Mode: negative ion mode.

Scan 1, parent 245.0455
135.0086:1.000 153.0193:0.296(C7H5O4-) 159.0451:0.023 167.0349:0.028 201.0556:0.025 245.0455:0.739(precursor)
Ion C13H9O5-, likely [M-H]- of C13H10O5; structure open. (p = 1.00).
